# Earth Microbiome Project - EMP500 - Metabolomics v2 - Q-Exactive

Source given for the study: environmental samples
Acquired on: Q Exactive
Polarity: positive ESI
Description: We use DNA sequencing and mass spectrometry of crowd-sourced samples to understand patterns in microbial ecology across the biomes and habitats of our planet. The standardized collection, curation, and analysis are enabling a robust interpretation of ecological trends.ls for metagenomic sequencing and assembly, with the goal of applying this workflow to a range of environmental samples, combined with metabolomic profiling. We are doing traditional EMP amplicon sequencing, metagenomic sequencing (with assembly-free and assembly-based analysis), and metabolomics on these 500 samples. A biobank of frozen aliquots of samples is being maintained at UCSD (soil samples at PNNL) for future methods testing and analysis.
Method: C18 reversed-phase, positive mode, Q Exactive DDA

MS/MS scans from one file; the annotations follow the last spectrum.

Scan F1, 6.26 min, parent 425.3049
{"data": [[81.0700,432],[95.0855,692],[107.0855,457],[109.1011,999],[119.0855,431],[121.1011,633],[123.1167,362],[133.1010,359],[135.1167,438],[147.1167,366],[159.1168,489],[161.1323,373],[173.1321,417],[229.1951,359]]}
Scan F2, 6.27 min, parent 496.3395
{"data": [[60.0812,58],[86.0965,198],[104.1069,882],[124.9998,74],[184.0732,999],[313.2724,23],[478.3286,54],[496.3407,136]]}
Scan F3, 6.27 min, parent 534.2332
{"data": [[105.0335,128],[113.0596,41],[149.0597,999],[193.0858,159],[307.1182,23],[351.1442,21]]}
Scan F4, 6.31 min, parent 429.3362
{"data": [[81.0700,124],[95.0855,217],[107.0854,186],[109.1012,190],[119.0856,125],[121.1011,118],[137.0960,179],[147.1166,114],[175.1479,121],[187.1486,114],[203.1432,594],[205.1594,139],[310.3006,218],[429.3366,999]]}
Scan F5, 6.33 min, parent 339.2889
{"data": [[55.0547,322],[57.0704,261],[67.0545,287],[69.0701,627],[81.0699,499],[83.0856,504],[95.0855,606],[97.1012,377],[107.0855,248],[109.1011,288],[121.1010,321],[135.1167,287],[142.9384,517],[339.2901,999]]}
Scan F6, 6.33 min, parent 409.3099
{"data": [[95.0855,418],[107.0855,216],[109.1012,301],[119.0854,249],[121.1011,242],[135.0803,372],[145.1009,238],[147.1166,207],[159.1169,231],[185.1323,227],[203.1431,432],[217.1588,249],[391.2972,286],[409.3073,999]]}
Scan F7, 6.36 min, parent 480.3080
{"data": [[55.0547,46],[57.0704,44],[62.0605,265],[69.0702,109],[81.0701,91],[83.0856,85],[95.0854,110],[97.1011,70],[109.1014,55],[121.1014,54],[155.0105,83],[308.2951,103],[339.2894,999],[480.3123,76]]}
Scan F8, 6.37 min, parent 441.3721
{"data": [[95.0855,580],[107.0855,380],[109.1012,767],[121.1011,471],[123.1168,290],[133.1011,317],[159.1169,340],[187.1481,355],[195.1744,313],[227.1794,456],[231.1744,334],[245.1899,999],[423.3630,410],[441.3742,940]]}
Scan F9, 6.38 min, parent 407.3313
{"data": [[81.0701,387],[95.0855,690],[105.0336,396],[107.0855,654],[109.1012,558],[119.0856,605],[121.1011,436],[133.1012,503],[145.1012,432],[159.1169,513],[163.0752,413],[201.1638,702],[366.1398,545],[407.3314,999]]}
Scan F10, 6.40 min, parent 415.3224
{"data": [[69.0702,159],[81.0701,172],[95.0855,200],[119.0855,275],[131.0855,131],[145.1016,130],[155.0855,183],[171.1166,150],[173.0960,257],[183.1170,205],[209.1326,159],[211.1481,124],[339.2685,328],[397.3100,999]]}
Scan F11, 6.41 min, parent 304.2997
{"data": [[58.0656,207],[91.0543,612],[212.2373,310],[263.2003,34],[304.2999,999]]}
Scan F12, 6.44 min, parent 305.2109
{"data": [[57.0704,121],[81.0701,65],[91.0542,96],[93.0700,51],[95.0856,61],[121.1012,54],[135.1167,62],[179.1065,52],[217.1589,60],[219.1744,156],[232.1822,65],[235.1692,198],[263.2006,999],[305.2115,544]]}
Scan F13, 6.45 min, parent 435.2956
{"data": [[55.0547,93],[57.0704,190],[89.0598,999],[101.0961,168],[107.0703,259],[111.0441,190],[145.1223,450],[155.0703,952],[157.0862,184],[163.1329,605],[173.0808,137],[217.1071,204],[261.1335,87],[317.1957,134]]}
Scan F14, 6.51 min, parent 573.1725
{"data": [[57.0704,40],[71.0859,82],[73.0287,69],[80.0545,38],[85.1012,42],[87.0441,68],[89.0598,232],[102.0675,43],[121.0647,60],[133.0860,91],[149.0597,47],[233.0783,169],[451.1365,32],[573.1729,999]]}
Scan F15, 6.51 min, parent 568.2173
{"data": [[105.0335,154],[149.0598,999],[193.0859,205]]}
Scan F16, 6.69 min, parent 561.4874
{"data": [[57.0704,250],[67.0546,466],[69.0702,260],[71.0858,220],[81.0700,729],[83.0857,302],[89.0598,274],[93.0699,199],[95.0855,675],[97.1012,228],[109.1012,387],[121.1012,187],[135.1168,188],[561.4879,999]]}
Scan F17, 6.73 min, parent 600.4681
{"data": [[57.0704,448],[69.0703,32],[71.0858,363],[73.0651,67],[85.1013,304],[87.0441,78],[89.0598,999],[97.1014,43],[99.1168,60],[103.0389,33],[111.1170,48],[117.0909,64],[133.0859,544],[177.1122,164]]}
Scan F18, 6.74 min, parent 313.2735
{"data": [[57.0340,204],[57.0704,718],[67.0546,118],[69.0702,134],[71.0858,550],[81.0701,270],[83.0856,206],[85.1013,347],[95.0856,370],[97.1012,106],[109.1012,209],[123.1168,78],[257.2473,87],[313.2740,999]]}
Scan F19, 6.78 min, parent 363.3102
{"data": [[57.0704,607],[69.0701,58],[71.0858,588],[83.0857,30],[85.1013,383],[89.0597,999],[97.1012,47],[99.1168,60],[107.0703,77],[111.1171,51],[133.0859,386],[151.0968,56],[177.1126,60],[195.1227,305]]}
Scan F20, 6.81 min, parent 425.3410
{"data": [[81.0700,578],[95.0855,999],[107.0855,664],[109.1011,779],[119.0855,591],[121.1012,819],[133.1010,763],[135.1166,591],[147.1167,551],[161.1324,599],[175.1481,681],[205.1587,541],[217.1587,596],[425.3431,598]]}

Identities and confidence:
F1 (425.3049): The ion is C28H41O3+.
Annotated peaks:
- 81.0700 C6H9+
- 95.0855 C7H11+
- 107.0855 C8H11+
- 109.1011 C8H13+
- 119.0855 C9H11+
- 123.1167 C9H15+
- 133.1010 C10H13+
- 135.1167 C10H15+
- 147.1167 C11H15+
- 159.1168 C12H15+
- 161.1323 C12H17+
- 173.1321 C13H17+
- 229.1951 C17H25+ (C11H16O3 lost)
F2 (496.3395): [M+H]+ of LPC 16:0, C24H50NO7P (rule-based lipid annotation).
Annotated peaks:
- 60.0812 C3H10N+
- 86.0965 C5H12N+
- 104.1069 C5H14NO+
- 124.9998 C2H6O4P+
- 184.0732 C5H15NO4P+
- 478.3286 C24H49NO6P+ (H2O lost)
- 496.3407 C24H51NO7P+ precursor
F3 (534.2332): Likely formula C27H32O10 ([M+NH4]+, ion C27H36NO10+).
Possible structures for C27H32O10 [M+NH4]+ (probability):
- O=C(CCCC(=O)OCCOCCOC(=O)c1ccccc1)OCCOCCOC(=O)c1ccccc1 (in silico) 20%
- something else 80%
Annotated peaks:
- 105.0335 C7H5O+
- 113.0596 C6H9O2+
- 149.0597 C9H9O2+
- 193.0858 C11H13O3+
F4 (429.3362): Likely formula C28H44O3 ([M+H]+, ion C28H45O3+).
Annotated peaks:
- 81.0700 C6H9+
- 95.0855 C7H11+
- 107.0854 C8H11+
- 109.1012 C8H13+
- 119.0856 C9H11+
- 137.0960 C9H13O+
- 147.1166 C11H15+
- 175.1479 C13H19+
- 187.1486 C14H19+
- 203.1432 C14H19O+
- 205.1594 C14H21O+
- 429.3366 C28H45O3+ precursor
F5 (339.2889): The ion is C21H39O3+. Possibly formed in the source.
Annotated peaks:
- 55.0547 C4H7+
- 57.0704 C4H9+
- 67.0545 C5H7+
- 69.0701 C5H9+
- 81.0699 C6H9+
- 83.0856 C6H11+
- 95.0855 C7H11+
- 97.1012 C7H13+
- 107.0855 C8H11+
- 109.1011 C8H13+
- 135.1167 C10H15+
- 339.2901 C21H39O3+ precursor
F6 (409.3099): No annotation.
F7 (480.3080): LPE 18:1, C23H46NO7P, [M+H]+; lysophosphatidylethanolamine by its class-specific fragments.
Annotated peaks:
- 55.0547 C4H7+
- 57.0704 C4H9+
- 62.0605 C2H8NO+
- 69.0702 C5H9+
- 81.0701 C6H9+
- 83.0856 C6H11+
- 95.0854 C7H11+
- 97.1011 C7H13+
- 109.1014 C8H13+
- 155.0105 C3H8O5P+
- 308.2951 C20H38NO+ (C3H9O6P lost)
- 339.2894 C21H39O3+ (C2H8NO4P lost)
- 480.3123 C23H47NO7P+ precursor
F8 (441.3721): Likely formula C30H48O2 ([M+H]+, ion C30H49O2+). Class: Prenol lipids.
Possible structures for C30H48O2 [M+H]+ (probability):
- allobetulone, CC1(C)CCC23CCC4(C)C(CCC5C6(C)CCC(=O)C(C)(C)C6CCC54C)C2C1OC3 8%
- Canophyllal, CC1C(=O)CCC2C1(C)CCC1C2(C)CCC2(C)C3CC(C)(C)CCC3(C=O)CCC12C 6%
- something else 86%
Annotated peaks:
- 95.0855 C7H11+
- 107.0855 C8H11+
- 109.1012 C8H13+
- 123.1168 C9H15+
- 133.1011 C10H13+
- 159.1169 C12H15+
- 187.1481 C14H19+
- 195.1744 C13H23O+
- 227.1794 C17H23+
- 231.1744 C16H23O+
- 245.1899 C17H25O+ (C13H24O lost)
- 423.3630 C30H47O+ (H2O lost)
- 441.3742 C30H49O2+ precursor
F9 (407.3313): The ion is C29H43O+.
Annotated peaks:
- 81.0701 C6H9+
- 95.0855 C7H11+
- 105.0336 C7H5O+
- 107.0855 C8H11+
- 109.1012 C8H13+
- 119.0856 C9H11+
- 133.1012 C10H13+
- 145.1012 C11H13+
- 159.1169 C12H15+
- 201.1638 C15H21+
- 407.3314 C29H43O+ precursor
F10 (415.3224): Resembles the [M+H-H2O]+ spectrum of cholestan-6-oxo-3,5-diol (LMST01010126) (CC(C)CCCC(C)C1CCC2C3CC(=O)C4(O)CC(O)CCC4(C)C3CCC12C, m/z 401.3414); the precursor differs by +O -H2. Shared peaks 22, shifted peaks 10. That gives C27H43O3+. Treat the relationship as a lead only.
Annotated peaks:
- 69.0702 C5H9+
- 81.0701 C6H9+
- 95.0855 C7H11+
- 119.0855 C9H11+
- 131.0855 C10H11+
- 145.1016 C11H13+
- 171.1166 C13H15+
- 173.0960 C12H13O+
- 211.1481 C16H19+
- 339.2685 C24H35O+ (C3H8O2 lost)
- 397.3100 C27H41O2+ (H2O lost)
F11 (304.2997): Benzododecinium, CCCCCCCCCCCC[N+](C)(C)Cc1ccccc1 or a close isomer (C21H38N, [M]+).
Possible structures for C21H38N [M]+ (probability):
- Benzododecinium, CCCCCCCCCCCC[N+](C)(C)Cc1ccccc1 97%
- something else 3%
Annotated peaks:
- 58.0656 C3H8N+
- 91.0543 C7H7+
- 212.2373 C14H30N+ (C7H8 lost)
- 304.2999 C21H38N+ precursor
F12 (305.2109): The ion is C19H29O3+.
Annotated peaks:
- 57.0704 C4H9+
- 81.0701 C6H9+
- 91.0542 C7H7+
- 93.0700 C7H9+
- 95.0856 C7H11+
- 135.1167 C10H15+ (C9H14O3 lost)
- 179.1065 C11H15O2+ (C8H14O lost)
- 217.1589 C15H21O+ (C4H8O2 lost)
- 219.1744 C15H23O+ (C4H6O2 lost)
- 235.1692 C15H23O2+ (C4H6O lost)
- 263.2006 C17H27O2+ (C2H2O lost)
- 305.2115 C19H29O3+ precursor
F13 (435.2956): Level 2: Bis[2-(2-butoxyethoxy)ethyl] hexandioate | C22H42O8 | [M+H]+ | CCCCOCCOCCOC(=O)CCCCC(=O)OCCOCCOCCCC.
Annotated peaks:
- 55.0547 C4H7+
- 57.0704 C4H9+
- 89.0598 C4H9O2+
- 101.0961 C6H13O+
- 107.0703 C4H11O3+
- 111.0441 C6H7O2+
- 145.1223 C8H17O2+
- 155.0703 C8H11O3+
- 157.0862 C8H13O3+
- 163.1329 C8H19O3+
- 173.0808 C8H13O4+
- 217.1071 C10H17O5+
- 261.1335 C12H21O6+ (C10H22O2 lost)
- 317.1957 C16H29O6+ (C6H14O2 lost)
F14 (573.1725): Likely formula C30H30O10 ([M+Na]+, ion C30H30NaO10+). Another ion of the same compound would help confirm this.
Annotated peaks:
- 57.0704 C4H9+
- 71.0859 C5H11+
- 73.0287 C3H5O2+
- 85.1012 C6H13+
- 87.0441 C4H7O2+
- 89.0598 C4H9O2+
- 121.0647 C8H9O+
- 133.0860 C6H13O3+
- 149.0597 C9H9O2+
- 233.0783 C11H14NaO4+
- 451.1365 C23H24NaO8+ (C7H6O2 lost)
- 573.1729 C30H30NaO10+ precursor
F15 (568.2173): Likely formula C30H30O10 ([M+NH4]+, ion C30H34NO10+).
Possible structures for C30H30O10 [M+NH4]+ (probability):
- O=C(OCCOCCOC(=O)c1ccccc1C(=O)OCCOCCOC(=O)c1ccccc1)c1ccccc1 (in silico) 19%
- something else 81%
Annotated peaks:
- 105.0335 C7H5O+
- 149.0598 C9H9O2+
- 193.0859 C11H13O3+
F16 (561.4874): The ion is C36H65O4+.
Annotated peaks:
- 57.0704 C4H9+
- 67.0546 C5H7+
- 69.0702 C5H9+
- 71.0858 C5H11+
- 81.0700 C6H9+
- 83.0857 C6H11+
- 93.0699 C7H9+
- 95.0855 C7H11+
- 97.1012 C7H13+
- 109.1012 C8H13+
- 135.1168 C10H15+
- 561.4879 C36H65O4+ precursor
F17 (600.4681): C30H62O10, seen as [M+NH4]+. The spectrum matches Polidocanol, CCCCCCCCCCCCOCCOCCOCCOCCOCCOCCOCCOCCOCCO (MSI level 2). Chain isomers are possible.
Annotated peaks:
- 57.0704 C4H9+
- 69.0703 C5H9+
- 71.0858 C5H11+
- 73.0651 C4H9O+
- 85.1013 C6H13+
- 87.0441 C4H7O2+
- 89.0598 C4H9O2+
- 97.1014 C7H13+
- 99.1168 C7H15+
- 111.1170 C8H15+
- 117.0909 C6H13O2+
- 133.0859 C6H13O3+
- 177.1122 C8H17O4+
F18 (313.2735): The ion is C19H37O3+. Class: Glycerolipids.
Annotated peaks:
- 57.0340 C3H5O+
- 57.0704 C4H9+
- 67.0546 C5H7+
- 69.0702 C5H9+
- 71.0858 C5H11+
- 81.0701 C6H9+
- 83.0856 C6H11+
- 85.1013 C6H13+
- 95.0856 C7H11+
- 97.1012 C7H13+
- 109.1012 C8H13+
- 123.1168 C9H15+ (C10H22O3 lost)
- 257.2473 C16H33O2+ (C3H4O lost)
- 313.2740 C19H37O3+ precursor
F19 (363.3102): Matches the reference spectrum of 3,6,9,12-Tetraoxatetracosan-1-ol. Formula C20H42O5, ion [M+H]+, structure CCCCCCCCCCCCOCCOCCOCCOCCO. Chain isomers are possible.
Annotated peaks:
- 57.0704 C4H9+
- 69.0701 C5H9+
- 71.0858 C5H11+
- 83.0857 C6H11+
- 85.1013 C6H13+
- 97.1012 C7H13+
- 99.1168 C7H15+
- 107.0703 C4H11O3+
- 111.1171 C8H15+
- 151.0968 C6H15O4+
- 195.1227 C8H19O5+ (C12H24 lost)
F20 (425.3410): The ion is C29H45O2+.
Annotated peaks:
- 81.0700 C6H9+
- 95.0855 C7H11+
- 107.0855 C8H11+
- 109.1011 C8H13+
- 119.0855 C9H11+
- 133.1010 C10H13+
- 135.1166 C10H15+
- 147.1167 C11H15+
- 161.1324 C12H17+
- 175.1481 C13H19+
- 205.1587 C14H21O+
- 217.1587 C15H21O+
- 425.3431 C29H45O2+ precursor
